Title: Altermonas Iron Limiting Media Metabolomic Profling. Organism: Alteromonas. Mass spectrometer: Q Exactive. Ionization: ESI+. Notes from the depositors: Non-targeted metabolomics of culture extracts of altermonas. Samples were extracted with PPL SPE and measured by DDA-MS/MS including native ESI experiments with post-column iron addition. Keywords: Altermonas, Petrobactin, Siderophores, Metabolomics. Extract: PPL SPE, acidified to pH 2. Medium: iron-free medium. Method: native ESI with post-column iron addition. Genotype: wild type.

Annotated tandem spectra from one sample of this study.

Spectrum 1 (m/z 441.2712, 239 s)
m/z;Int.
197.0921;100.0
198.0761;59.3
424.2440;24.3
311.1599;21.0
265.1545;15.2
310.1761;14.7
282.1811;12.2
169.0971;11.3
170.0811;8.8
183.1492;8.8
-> C21H37N4O6+; most likely C21H36N4O6 as [M+H]+. No structure assigned. Likely class: Carboxylic acids and derivatives.
Peak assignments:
169.0971 C8H13N2O2+
170.0811 C8H12NO3+
183.1492 C10H19N2O+
197.0921 C9H13N2O3+
198.0761 C9H12NO4+
265.1545 C14H21N2O3+ (C7H16N2O3 lost)
282.1811 C14H24N3O3+ (C7H13NO3 lost)
310.1761 C15H24N3O4+ (C6H13NO2 lost)
311.1599 C15H23N2O5+ (C6H14N2O lost)
424.2440 C21H34N3O6+ (NH3 lost)

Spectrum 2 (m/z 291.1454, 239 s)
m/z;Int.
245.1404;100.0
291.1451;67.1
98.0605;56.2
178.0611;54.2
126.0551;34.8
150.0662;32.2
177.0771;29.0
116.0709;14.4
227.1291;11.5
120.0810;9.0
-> C14H19N4O3+; most likely C14H18N4O3 as [M+H]+. No structure assigned. Likely class: Carboxylic acids and derivatives.
Peak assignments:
98.0605 C5H8NO+ (C9H11N3O2 lost)
116.0709 C5H10NO2+ (C9H9N3O lost)
120.0810 C8H10N+ (C6H9N3O3 lost)
126.0551 C6H8NO2+ (C8H11N3O lost)
150.0662 C7H8N3O+ (C7H11NO2 lost)
177.0771 C8H9N4O+ (C6H10O2 lost)
178.0611 C8H8N3O2+ (C6H11NO lost)
227.1291 C13H15N4+ (CH2O2 + H2O lost)
245.1404 C13H17N4O+ (CH2O2 lost)
291.1451 C14H19N4O3+ (precursor)

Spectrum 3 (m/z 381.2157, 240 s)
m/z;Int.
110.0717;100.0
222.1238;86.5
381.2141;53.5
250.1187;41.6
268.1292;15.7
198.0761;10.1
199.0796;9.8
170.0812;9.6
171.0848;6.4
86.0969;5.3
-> C18H29N4O5+; most likely C18H28N4O5 as [M+H]+. No structure assigned.
Peak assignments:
86.0969 C5H12N+
110.0717 C5H8N3+
170.0812 C8H12NO3+
198.0761 C9H12NO4+ (C9H17N3O lost)
222.1238 C11H16N3O2+ (C7H13NO3 lost)
250.1187 C12H16N3O3+ (C6H13NO2 lost)
268.1292 C12H18N3O4+ (C6H11NO lost)
381.2141 C18H29N4O5+ (precursor)

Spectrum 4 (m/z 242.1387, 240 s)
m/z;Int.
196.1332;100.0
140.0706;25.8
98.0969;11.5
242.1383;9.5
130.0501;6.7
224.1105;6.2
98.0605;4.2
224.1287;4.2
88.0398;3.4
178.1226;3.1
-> C12H20NO4+; most likely C12H19NO4 as [M+H]+. No structure assigned. Likely class: Carboxylic acids and derivatives.
Peak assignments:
98.0605 C5H8NO+ (C7H12O3 lost)
98.0969 C6H12N+ (C6H8O4 lost)
130.0501 C5H8NO3+ (C7H12O lost)
140.0706 C7H10NO2+ (C5H10O2 lost)
196.1332 C11H18NO2+ (CH2O2 lost)
224.1287 C12H18NO3+ (H2O lost)
242.1383 C12H20NO4+ (precursor)
Ranked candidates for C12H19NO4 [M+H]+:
2-(3-ethyl-4-hydroxy-5-oxo-2H-pyrrol-1-yl)hexanoic acid, CCCCC(C(=O)O)N1CC(CC)=C(O)C1=O: 5%
4-methyl-2-(4-methyl-2,6-dioxopiperidin-1-yl)pentanoic acid, CC(C)CC(C(=O)O)N1C(=O)CC(C)CC1=O: 5%
2-(2,7-dioxoazepan-1-yl)-3-methylpentanoic acid, CCC(C)C(C(=O)O)N1C(=O)CCCCC1=O: 4%
CC(=O)C1CCC(=O)N1C(CC(C)C)C(=O)O (in silico): 4%
something else: 82%

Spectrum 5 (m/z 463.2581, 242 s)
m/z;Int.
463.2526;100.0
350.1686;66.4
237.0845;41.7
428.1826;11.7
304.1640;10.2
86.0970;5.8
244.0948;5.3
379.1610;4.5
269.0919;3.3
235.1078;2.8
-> Unassigned.

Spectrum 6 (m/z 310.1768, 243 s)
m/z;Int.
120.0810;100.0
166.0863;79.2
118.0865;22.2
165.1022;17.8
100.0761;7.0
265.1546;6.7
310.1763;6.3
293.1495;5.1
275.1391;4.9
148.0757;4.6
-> Ion formula probably C15H24N3O4+. Likely class: Carboxylic acids and derivatives. This ion alone may not settle the call.
Peak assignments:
100.0761 C5H10NO+
118.0865 C5H12NO2+ (C10H12N2O2 lost)
120.0810 C8H10N+ (C7H14N2O4 lost)
148.0757 C9H10NO+ (C6H14N2O3 lost)
165.1022 C9H13N2O+ (C6H11NO3 lost)
166.0863 C9H12NO2+ (C6H12N2O2 lost)
265.1546 C14H21N2O3+ (CH3NO lost)
275.1391 C15H19N2O3+ (H2O + NH3 lost)
293.1495 C15H21N2O4+ (NH3 lost)
310.1763 C15H24N3O4+ (precursor)

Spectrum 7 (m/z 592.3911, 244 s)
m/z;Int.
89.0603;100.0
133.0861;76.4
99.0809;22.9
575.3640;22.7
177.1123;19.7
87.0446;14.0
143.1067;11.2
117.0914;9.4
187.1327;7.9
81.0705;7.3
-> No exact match. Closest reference: dodecaethylene glycol, OCCOCCOCCOCCOCCOCCOCCOCCOCCOCCOCCOCCO ([M+NH4]+ 564.3590), shifted by +28.0313 (+C2H4). So [M+NH4]+ of C26H54O13. The link is tentative.
Peak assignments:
87.0446 C4H7O2+
89.0603 C4H9O2+
117.0914 C6H13O2+
133.0861 C6H13O3+
177.1123 C8H17O4+
575.3640 C26H55O13+ (NH3 lost)

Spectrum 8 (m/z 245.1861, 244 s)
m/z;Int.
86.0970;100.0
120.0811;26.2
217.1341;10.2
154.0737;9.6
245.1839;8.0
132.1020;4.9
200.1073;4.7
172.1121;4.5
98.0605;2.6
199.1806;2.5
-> C12H25N2O3+; most likely C12H24N2O3 as [M+H]+. No structure assigned. Likely class: Carboxylic acids and derivatives.
Peak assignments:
86.0970 C5H12N+ (C7H13NO3 lost)
120.0811 C8H10N+ (C4H15NO3 lost)
132.1020 C6H14NO2+ (C6H11NO lost)
245.1839 C12H25N2O3+ (precursor)
Ranked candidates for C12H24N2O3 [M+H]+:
Leucylleucine, CC(C)CC(N)C(=O)NC(CC(C)C)C(=O)O: 30%
H-Leu-Ile-OH, CCC(C)C(NC(=O)C(N)CC(C)C)C(=O)O: 5%
Isoleucylisoleucine, CCC(C)C(N)C(=O)NC(C(=O)O)C(C)CC: 3%
H-Ile-Leu-OH, CCC(C)C(N)C(=O)NC(CC(C)C)C(=O)O: 3%
something else: 59%

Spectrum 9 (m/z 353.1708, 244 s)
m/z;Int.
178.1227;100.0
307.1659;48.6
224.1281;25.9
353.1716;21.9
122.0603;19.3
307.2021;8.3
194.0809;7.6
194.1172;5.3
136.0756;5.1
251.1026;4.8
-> C17H25N2O6+; most likely C17H24N2O6 as [M+H]+. No structure assigned. Likely class: Carboxylic acids and derivatives.
Peak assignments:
122.0603 C7H8NO+
136.0756 C8H10NO+
178.1227 C11H16NO+ (C6H9NO5 lost)
194.0809 C10H12NO3+ (C7H13NO3 lost)
194.1172 C11H16NO2+ (C6H9NO4 lost)
224.1281 C12H18NO3+ (C5H7NO3 lost)
251.1026 C12H15N2O4+ (C5H10O2 lost)
307.1659 C16H23N2O4+ (CH2O2 lost)
353.1716 C17H25N2O6+ (precursor)

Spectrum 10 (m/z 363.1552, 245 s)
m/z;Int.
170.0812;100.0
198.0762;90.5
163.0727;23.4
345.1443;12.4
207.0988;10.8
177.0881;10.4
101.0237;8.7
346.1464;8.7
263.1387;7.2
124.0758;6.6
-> C18H23N2O6+; most likely C18H22N2O6 as [M+H]+. No structure assigned.
Peak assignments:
101.0237 C4H5O3+
124.0758 C7H10NO+
170.0812 C8H12NO3+ (C10H11NO3 lost)
198.0762 C9H12NO4+ (C9H11NO2 lost)
207.0988 C7H15N2O5+ (C11H8O lost)
263.1387 C14H19N2O3+ (C4H4O3 lost)
345.1443 C18H21N2O5+ (H2O lost)
Ranked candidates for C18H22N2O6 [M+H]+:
O=C(O)CCC(=O)N1CCCC1C(=O)NC(Cc1ccccc1)C(=O)O (in silico): 19%
something else: 81%

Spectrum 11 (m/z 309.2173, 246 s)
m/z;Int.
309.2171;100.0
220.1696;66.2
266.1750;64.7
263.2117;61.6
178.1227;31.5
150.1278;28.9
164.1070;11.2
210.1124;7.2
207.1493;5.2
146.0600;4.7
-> C17H29N2O3+; most likely C17H28N2O3 as [M+H]+. No structure assigned. Likely class: Carboxylic acids and derivatives.
Peak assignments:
146.0600 C9H8NO+ (C8H21NO2 lost)
150.1278 C10H16N+ (C7H13NO3 lost)
164.1070 C10H14NO+ (C7H15NO2 lost)
178.1227 C11H16NO+ (C6H13NO2 lost)
207.1493 C12H19N2O+ (C5H10O2 lost)
210.1124 C11H16NO3+ (C6H13N lost)
220.1696 C14H22NO+ (C3H7NO2 lost)
263.2117 C16H27N2O+ (CH2O2 lost)
266.1750 C15H24NO3+ (C2H5N lost)
309.2171 C17H29N2O3+ (precursor)

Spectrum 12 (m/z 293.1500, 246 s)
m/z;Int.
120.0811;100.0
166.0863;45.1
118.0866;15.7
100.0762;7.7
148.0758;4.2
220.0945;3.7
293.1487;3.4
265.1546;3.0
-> C15H21N2O4+; most likely C15H20N2O4 as [M+H]+. No structure assigned. Likely class: Carboxylic acids and derivatives.
Peak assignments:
100.0762 C5H10NO+ (C10H11NO3 lost)
118.0866 C5H12NO2+ (C10H9NO2 lost)
120.0811 C8H10N+ (C7H11NO4 lost)
148.0758 C9H10NO+ (C6H11NO3 lost)
166.0863 C9H12NO2+ (C6H9NO2 lost)
293.1487 C15H21N2O4+ (precursor)
Ranked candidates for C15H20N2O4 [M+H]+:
CC(C)C(NC=O)C(=O)NC(Cc1ccccc1)C(=O)O (in silico): 13%
CC(C)C(NC=O)C(=O)OC(=O)C(N)Cc1ccccc1 (in silico): 3%
something else: 84%

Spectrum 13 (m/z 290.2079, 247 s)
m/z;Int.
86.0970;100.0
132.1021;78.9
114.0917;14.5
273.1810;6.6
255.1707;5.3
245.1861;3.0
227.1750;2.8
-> C13H28N3O4+; most likely C13H24N2O4 as [M+NH4]+. No structure assigned. Likely class: Carboxylic acids and derivatives.
Peak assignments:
86.0970 C5H12N+
114.0917 C6H12NO+ (C7H16N2O3 lost)
132.1021 C6H14NO2+ (C7H14N2O2 lost)
255.1707 C13H23N2O3+ (H2O + NH3 lost)
273.1810 C13H25N2O4+ (NH3 lost)

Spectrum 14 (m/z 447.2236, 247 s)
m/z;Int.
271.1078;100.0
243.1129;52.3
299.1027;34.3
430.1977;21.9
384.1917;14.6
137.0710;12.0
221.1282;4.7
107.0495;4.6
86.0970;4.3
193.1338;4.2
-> Ion formula C22H31N4O6+; adduct and structure open. Likely class: Carboxylic acids and derivatives.
Peak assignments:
86.0970 C5H12N+
107.0495 C7H7O+
137.0710 C7H9N2O+
193.1338 C11H17N2O+
221.1282 C12H17N2O2+
243.1129 C14H15N2O2+
271.1078 C15H15N2O3+ (C7H16N2O3 lost)
299.1027 C16H15N2O4+ (C6H16N2O2 lost)
384.1917 C21H26N3O4+ (CH5NO2 lost)
430.1977 C22H28N3O6+ (NH3 lost)

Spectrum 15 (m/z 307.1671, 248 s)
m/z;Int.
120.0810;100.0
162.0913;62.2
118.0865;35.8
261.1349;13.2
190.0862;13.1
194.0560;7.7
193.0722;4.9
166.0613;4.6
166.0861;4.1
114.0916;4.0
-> C16H23N2O4+; most likely C16H22N2O4 as [M+H]+. No structure assigned. Likely class: Carboxylic acids and derivatives.
Peak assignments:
118.0865 C5H12NO2+ (C11H11NO2 lost)
120.0810 C8H10N+ (C8H13NO4 lost)
162.0913 C10H12NO+ (C6H11NO3 lost)
166.0861 C9H12NO2+ (C7H11NO2 lost)
190.0862 C11H12NO2+ (C5H11NO2 lost)
261.1349 C15H19NO3+•
Ranked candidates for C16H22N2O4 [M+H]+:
acetyl-phenylalanylvaline, CC(=O)NC(Cc1ccccc1)C(=O)NC(C(=O)O)C(C)C: 30%
something else: 70%

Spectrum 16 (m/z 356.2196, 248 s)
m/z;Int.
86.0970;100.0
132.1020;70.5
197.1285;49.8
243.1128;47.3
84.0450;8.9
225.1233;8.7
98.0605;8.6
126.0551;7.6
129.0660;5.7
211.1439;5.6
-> Ion formula C17H30N3O5+; adduct and structure open.
Peak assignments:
84.0450 C4H6NO+
86.0970 C5H12N+
98.0605 C5H8NO+
126.0551 C6H8NO2+
129.0660 C5H9N2O2+
132.1020 C6H14NO2+
197.1285 C10H17N2O2+ (C7H13NO3 lost)
211.1439 C11H19N2O2+ (C6H11NO3 lost)
225.1233 C11H17N2O3+ (C6H13NO2 lost)
243.1128 C14H15N2O2+ (C3H15NO3 lost)

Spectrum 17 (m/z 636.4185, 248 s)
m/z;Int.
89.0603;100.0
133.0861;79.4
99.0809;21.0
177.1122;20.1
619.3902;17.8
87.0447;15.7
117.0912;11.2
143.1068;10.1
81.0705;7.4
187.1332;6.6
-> C28H62NO14+; most likely C28H58O14 as [M+NH4]+. No structure assigned.
Peak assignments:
81.0705 C6H9+
87.0447 C4H7O2+
89.0603 C4H9O2+
99.0809 C6H11O+
117.0912 C6H13O2+
133.0861 C6H13O3+
143.1068 C8H15O2+
177.1122 C8H17O4+
187.1332 C10H19O3+
619.3902 C28H59O14+ (NH3 lost)

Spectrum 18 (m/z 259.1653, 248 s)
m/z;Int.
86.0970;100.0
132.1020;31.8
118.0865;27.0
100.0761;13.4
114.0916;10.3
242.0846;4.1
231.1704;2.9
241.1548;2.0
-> C12H23N2O4+; most likely C12H22N2O4 as [M+H]+. No structure assigned. Likely class: Carboxylic acids and derivatives.
Peak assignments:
86.0970 C5H12N+ (C7H11NO4 lost)
100.0761 C5H10NO+ (C7H13NO3 lost)
114.0916 C6H12NO+ (C6H11NO3 lost)
118.0865 C5H12NO2+ (C7H11NO2 lost)
132.1020 C6H14NO2+ (C6H9NO2 lost)

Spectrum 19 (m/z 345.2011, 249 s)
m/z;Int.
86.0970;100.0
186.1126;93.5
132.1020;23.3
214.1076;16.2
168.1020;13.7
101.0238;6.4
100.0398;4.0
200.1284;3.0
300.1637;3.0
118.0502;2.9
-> C16H29N2O6+; most likely C16H28N2O6 as [M+H]+. No structure assigned. Likely class: Carboxylic acids and derivatives.
Peak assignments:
86.0970 C5H12N+
100.0398 C4H6NO2+
101.0238 C4H5O3+
132.1020 C6H14NO2+
168.1020 C9H14NO2+ (C7H15NO4 lost)
186.1126 C9H16NO3+ (C7H13NO3 lost)
214.1076 C10H16NO4+ (C6H13NO2 lost)

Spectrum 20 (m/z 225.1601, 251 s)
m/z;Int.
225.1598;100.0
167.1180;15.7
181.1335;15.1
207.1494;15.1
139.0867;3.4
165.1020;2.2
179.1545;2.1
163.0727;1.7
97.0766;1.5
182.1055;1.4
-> C12H21N2O2+; most likely C12H20N2O2 as [M+H]+. No structure assigned.
Peak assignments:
97.0766 C5H9N2+ (C7H12O2 lost)
139.0867 C7H11N2O+ (C5H10O lost)
165.1020 C9H13N2O+ (C3H8O lost)
167.1180 C9H15N2O+ (C3H6O lost)
179.1545 C11H19N2+ (CH2O2 lost)
181.1335 C10H17N2O+ (C2H4O lost)
207.1494 C12H19N2O+ (H2O lost)
225.1598 C12H21N2O2+ (precursor)

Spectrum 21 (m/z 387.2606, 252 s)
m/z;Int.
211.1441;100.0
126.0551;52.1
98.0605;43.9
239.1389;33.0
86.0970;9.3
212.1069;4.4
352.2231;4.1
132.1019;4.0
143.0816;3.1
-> Ion formula probably C18H35N4O5+.
Peak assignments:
86.0970 C5H12N+
98.0605 C5H8NO+
126.0551 C6H8NO2+
132.1019 C6H14NO2+
211.1441 C11H19N2O2+ (C7H16N2O3 lost)
212.1069 C14H14NO+ (C4H21N3O4 lost)
239.1389 C12H19N2O3+ (C6H16N2O2 lost)
352.2231 C18H30N3O4+ (H2O + NH3 lost)

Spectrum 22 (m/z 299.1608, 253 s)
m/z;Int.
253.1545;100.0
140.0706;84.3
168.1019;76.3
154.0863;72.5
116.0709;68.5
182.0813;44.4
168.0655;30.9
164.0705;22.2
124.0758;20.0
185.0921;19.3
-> Ion formula C14H23N2O5+; adduct and structure open.
Peak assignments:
116.0709 C5H10NO2+ (C9H13NO3 lost)
124.0758 C7H10NO+ (C7H13NO4 lost)
140.0706 C7H10NO2+ (C7H13NO3 lost)
154.0863 C8H12NO2+ (C6H11NO3 lost)
164.0705 C9H10NO2+ (C5H13NO3 lost)
168.0655 C8H10NO3+ (C6H13NO2 lost)
168.1019 C9H14NO2+ (C5H9NO3 lost)
182.0813 C9H12NO3+ (C5H11NO2 lost)
185.0921 C8H13N2O3+ (C6H10O2 lost)
253.1545 C13H21N2O3+ (CH2O2 lost)

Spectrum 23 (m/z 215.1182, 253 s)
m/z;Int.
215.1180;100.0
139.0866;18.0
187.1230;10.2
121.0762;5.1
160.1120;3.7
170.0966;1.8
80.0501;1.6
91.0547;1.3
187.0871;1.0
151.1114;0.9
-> Ion formula C13H15N2O+; adduct and structure open.
Peak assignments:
80.0501 C5H6N+ (C8H9NO lost)
91.0547 C7H7+ (C6H8N2O lost)
121.0762 C7H9N2+ (C6H6O lost)
139.0866 C7H11N2O+ (C6H4 lost)
160.1120 C11H14N+ (C2HNO lost)
170.0966 C12H12N+ (CH3NO lost)
187.0871 C11H11N2O+ (C2H4 lost)
187.1230 C12H15N2+ (CO lost)
215.1180 C13H15N2O+ (precursor)

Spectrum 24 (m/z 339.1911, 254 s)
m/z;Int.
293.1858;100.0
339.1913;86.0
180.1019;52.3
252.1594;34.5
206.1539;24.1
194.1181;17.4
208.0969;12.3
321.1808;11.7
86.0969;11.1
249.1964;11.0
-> C17H27N2O5+; most likely C17H26N2O5 as [M+H]+. No structure assigned. Likely class: Carboxylic acids and derivatives.
Peak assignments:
86.0969 C5H12N+
180.1019 C10H14NO2+ (C7H13NO3 lost)
194.1181 C11H16NO2+ (C6H11NO3 lost)
206.1539 C13H20NO+ (C4H7NO4 lost)
208.0969 C11H14NO3+ (C6H13NO2 lost)
249.1964 C15H25N2O+ (C2H2O4 lost)
252.1594 C14H22NO3+ (C3H5NO2 lost)
293.1858 C16H25N2O3+ (CH2O2 lost)
321.1808 C17H25N2O4+ (H2O lost)
339.1913 C17H27N2O5+ (precursor)

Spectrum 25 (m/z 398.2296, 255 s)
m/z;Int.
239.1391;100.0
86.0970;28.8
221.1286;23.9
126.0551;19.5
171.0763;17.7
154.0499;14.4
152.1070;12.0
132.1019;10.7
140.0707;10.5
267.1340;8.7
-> C19H32N3O6+; most likely C19H31N3O6 as [M+H]+. No structure assigned. Likely class: Carboxylic acids and derivatives.
Peak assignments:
86.0970 C5H12N+
126.0551 C6H8NO2+
132.1019 C6H14NO2+
140.0707 C7H10NO2+
152.1070 C9H14NO+
154.0499 C7H8NO3+
171.0763 C7H11N2O3+
221.1286 C12H17N2O2+ (C7H15NO4 lost)
239.1391 C12H19N2O3+ (C7H13NO3 lost)
267.1340 C13H19N2O4+ (C6H13NO2 lost)

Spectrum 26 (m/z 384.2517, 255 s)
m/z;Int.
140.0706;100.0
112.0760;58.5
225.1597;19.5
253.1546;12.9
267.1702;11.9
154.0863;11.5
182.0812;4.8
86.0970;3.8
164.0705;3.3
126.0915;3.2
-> C19H34N3O5+; most likely C19H33N3O5 as [M+H]+. No structure assigned.
Peak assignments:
112.0760 C6H10NO+
140.0706 C7H10NO2+
154.0863 C8H12NO2+
182.0812 C9H12NO3+
225.1597 C12H21N2O2+ (C7H13NO3 lost)
253.1546 C13H21N2O3+ (C6H13NO2 lost)
267.1702 C14H23N2O3+ (C5H11NO2 lost)

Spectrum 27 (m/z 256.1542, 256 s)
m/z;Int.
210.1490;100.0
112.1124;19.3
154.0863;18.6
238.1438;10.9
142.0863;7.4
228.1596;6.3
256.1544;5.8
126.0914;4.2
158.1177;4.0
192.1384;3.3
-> C13H22NO4+; most likely C13H21NO4 as [M+H]+. No structure assigned. Likely class: Carboxylic acids and derivatives.
Peak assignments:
112.1124 C7H14N+ (C6H8O4 lost)
126.0914 C7H12NO+ (C6H10O3 lost)
142.0863 C7H12NO2+ (C6H10O2 lost)
154.0863 C8H12NO2+ (C5H10O2 lost)
210.1490 C12H20NO2+ (CH2O2 lost)
228.1596 C12H22NO3+ (CO lost)
238.1438 C13H20NO3+ (H2O lost)
256.1544 C13H22NO4+ (precursor)

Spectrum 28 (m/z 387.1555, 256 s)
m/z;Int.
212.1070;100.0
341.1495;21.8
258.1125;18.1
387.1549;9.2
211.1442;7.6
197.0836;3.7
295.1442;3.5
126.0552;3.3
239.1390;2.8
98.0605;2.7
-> C20H23N2O6+; most likely C20H22N2O6 as [M+H]+. No structure assigned.
Peak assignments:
212.1070 C14H14NO+ (C6H9NO5 lost)
258.1125 C15H16NO3+ (C5H7NO3 lost)
341.1495 C19H21N2O4+ (CH2O2 lost)
387.1549 C20H23N2O6+ (precursor)
Ranked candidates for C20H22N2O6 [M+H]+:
Cc1ccc(C(=O)c2ccc(CC(=O)NC(CCC(=O)O)C(=O)O)n2C)cc1: 45%
something else: 55%

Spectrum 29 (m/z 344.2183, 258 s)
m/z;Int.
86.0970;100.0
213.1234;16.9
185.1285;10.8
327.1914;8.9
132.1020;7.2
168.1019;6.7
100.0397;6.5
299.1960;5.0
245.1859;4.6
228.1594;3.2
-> C16H30N3O5+; most likely C16H29N3O5 as [M+H]+. No structure assigned. Likely class: Carboxylic acids and derivatives.
Peak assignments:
86.0970 C5H12N+
100.0397 C4H6NO2+
132.1020 C6H14NO2+
168.1019 C9H14NO2+ (C7H16N2O3 lost)
185.1285 C9H17N2O2+ (C7H13NO3 lost)
213.1234 C10H17N2O3+ (C6H13NO2 lost)
245.1859 C12H25N2O3+ (C4H5NO2 lost)
299.1960 C15H27N2O4+ (CH3NO lost)
327.1914 C16H27N2O5+ (NH3 lost)

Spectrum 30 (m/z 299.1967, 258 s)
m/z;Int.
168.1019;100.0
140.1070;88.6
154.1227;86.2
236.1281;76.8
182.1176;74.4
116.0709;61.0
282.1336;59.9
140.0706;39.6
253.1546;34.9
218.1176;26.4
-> C15H27N2O4+; most likely C15H26N2O4 as [M+H]+. No structure assigned. Likely class: Carboxylic acids and derivatives.
Peak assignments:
116.0709 C5H10NO2+ (C10H17NO2 lost)
140.0706 C7H10NO2+ (C8H17NO2 lost)
140.1070 C8H14NO+ (C7H13NO3 lost)
154.1227 C9H16NO+ (C6H11NO3 lost)
168.1019 C9H14NO2+ (C6H13NO2 lost)
182.1176 C10H16NO2+ (C5H11NO2 lost)
218.1176 C13H16NO2+ (C2H11NO2 lost)
236.1281 C13H18NO3+ (C2H9NO lost)
253.1546 C13H21N2O3+ (C2H6O lost)

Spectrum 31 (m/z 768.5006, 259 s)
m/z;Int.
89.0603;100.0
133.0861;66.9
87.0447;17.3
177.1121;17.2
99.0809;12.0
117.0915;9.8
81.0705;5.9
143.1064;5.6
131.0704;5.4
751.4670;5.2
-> C34H74NO17+; most likely C34H70O17 as [M+NH4]+. No structure assigned. Likely class: Organooxygen compounds.
Peak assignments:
81.0705 C6H9+
87.0447 C4H7O2+
89.0603 C4H9O2+
99.0809 C6H11O+
117.0915 C6H13O2+
131.0704 C6H11O3+
133.0861 C6H13O3+
143.1064 C8H15O2+
177.1121 C8H17O4+
751.4670 C34H71O17+ (NH3 lost)
Ranked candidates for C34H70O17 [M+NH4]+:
CCC(CO)(COCCOCCOCCOCCOCCOCCOCCO)COCCOCCOCCOCCOCCOCCOCCO (in silico): 7%
CCC(COCCOCCOCCOCCO)(COCCOCCOCCOCCOCCO)COCCOCCOCCOCCOCCO (in silico): 4%
something else: 89%

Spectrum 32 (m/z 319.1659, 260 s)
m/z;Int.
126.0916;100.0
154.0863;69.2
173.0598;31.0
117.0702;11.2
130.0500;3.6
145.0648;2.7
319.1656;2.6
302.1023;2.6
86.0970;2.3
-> C17H23N2O4+; most likely C17H22N2O4 as [M+H]+. No structure assigned.
Peak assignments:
117.0702 C9H9+
126.0916 C7H12NO+ (C10H11NO3 lost)
154.0863 C8H12NO2+ (C9H11NO2 lost)
173.0598 C11H9O2+ (C6H14N2O2 lost)
319.1656 C17H23N2O4+ (precursor)

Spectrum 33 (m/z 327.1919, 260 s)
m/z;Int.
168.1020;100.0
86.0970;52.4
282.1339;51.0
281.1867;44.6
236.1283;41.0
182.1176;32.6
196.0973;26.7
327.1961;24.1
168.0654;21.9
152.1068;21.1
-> C16H27N2O5+; most likely C16H26N2O5 as [M+H]+. No structure assigned.
Peak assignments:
86.0970 C5H12N+
152.1068 C9H14NO+ (C7H13NO4 lost)
168.0654 C8H10NO3+ (C8H17NO2 lost)
168.1020 C9H14NO2+ (C7H13NO3 lost)
182.1176 C10H16NO2+ (C6H11NO3 lost)
196.0973 C10H14NO3+ (C6H13NO2 lost)
236.1283 C13H18NO3+ (C3H9NO2 lost)
281.1867 C15H25N2O3+ (CH2O2 lost)
282.1339 C14H20NO5+ (C2H7N lost)

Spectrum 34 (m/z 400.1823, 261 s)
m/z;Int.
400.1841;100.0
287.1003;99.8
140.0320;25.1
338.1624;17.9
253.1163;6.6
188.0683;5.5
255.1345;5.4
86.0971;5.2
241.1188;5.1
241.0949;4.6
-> C19H27N3NaO5+; most likely C19H27N3O5 as [M+Na]+. No structure assigned.
Peak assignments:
86.0971 C5H12N+
140.0320 C4H7NNaO3+
188.0683 C9H11NNaO2+
241.0949 C12H14N2NaO2+ (C7H13NO3 lost)
253.1163 C10H18N2NaO4+ (C9H9NO lost)
287.1003 C13H16N2NaO4+ (C6H11NO lost)
400.1841 C19H27N3NaO5+ (precursor)

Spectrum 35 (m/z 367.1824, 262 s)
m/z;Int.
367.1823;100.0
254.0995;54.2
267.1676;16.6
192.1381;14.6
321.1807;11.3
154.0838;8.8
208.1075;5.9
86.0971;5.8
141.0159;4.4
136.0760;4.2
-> C16H28N2NaO6+; most likely C16H28N2O6 as [M+Na]+. No structure assigned. Likely class: Carboxylic acids and derivatives.
Peak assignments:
86.0971 C5H12N+
136.0760 C8H10NO+
141.0159 C4H6NaO4+
154.0838 C6H13NNaO2+
192.1381 C12H18NO+ (C4H10NNaO5 lost)
254.0995 C10H17NNaO5+ (C6H11NO lost)
267.1676 C12H24N2NaO3+ (C4H4O3 lost)
367.1823 C16H28N2NaO6+ (precursor)

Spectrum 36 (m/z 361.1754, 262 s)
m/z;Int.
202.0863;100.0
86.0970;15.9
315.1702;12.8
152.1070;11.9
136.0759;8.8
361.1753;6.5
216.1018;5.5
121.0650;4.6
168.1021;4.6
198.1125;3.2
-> C19H25N2O5+; most likely C19H24N2O5 as [M+H]+. No structure assigned.
Peak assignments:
86.0970 C5H12N+
121.0650 C8H9O+
136.0759 C8H10NO+
152.1070 C9H14NO+
168.1021 C9H14NO2+ (C10H11NO3 lost)
202.0863 C12H12NO2+ (C7H13NO3 lost)
216.1018 C13H14NO2+ (C6H11NO3 lost)
315.1702 C18H23N2O3+ (CH2O2 lost)
361.1753 C19H25N2O5+ (precursor)

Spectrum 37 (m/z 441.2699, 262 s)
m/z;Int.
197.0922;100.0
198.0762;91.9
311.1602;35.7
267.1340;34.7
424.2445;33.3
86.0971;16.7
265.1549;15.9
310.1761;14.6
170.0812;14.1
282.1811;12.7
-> C21H37N4O6+; most likely C21H36N4O6 as [M+H]+. No structure assigned. Likely class: Carboxylic acids and derivatives.
Peak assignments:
86.0971 C5H12N+
170.0812 C8H12NO3+
197.0922 C9H13N2O3+
198.0762 C9H12NO4+
265.1549 C14H21N2O3+ (C7H16N2O3 lost)
267.1340 C13H19N2O4+ (C8H18N2O2 lost)
282.1811 C14H24N3O3+ (C7H13NO3 lost)
310.1761 C15H24N3O4+ (C6H13NO2 lost)
311.1602 C15H23N2O5+ (C6H14N2O lost)
424.2445 C21H34N3O6+ (NH3 lost)

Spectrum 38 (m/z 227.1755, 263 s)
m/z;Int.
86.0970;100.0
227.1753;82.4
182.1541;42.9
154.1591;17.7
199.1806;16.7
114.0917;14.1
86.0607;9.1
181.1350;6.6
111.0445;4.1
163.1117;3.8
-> Ion formula C12H23N2O2+; adduct and structure open. Likely class: Carboxylic acids and derivatives.
Peak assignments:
86.0607 C4H8NO+ (C8H15NO lost)
86.0970 C5H12N+ (C7H11NO2 lost)
111.0445 C6H7O2+ (C6H16N2 lost)
114.0917 C6H12NO+ (C6H11NO lost)
154.1591 C10H20N+ (C2H3NO2 lost)
182.1541 C11H20NO+ (CH3NO lost)
199.1806 C11H23N2O+ (CO lost)
227.1753 C12H23N2O2+ (precursor)
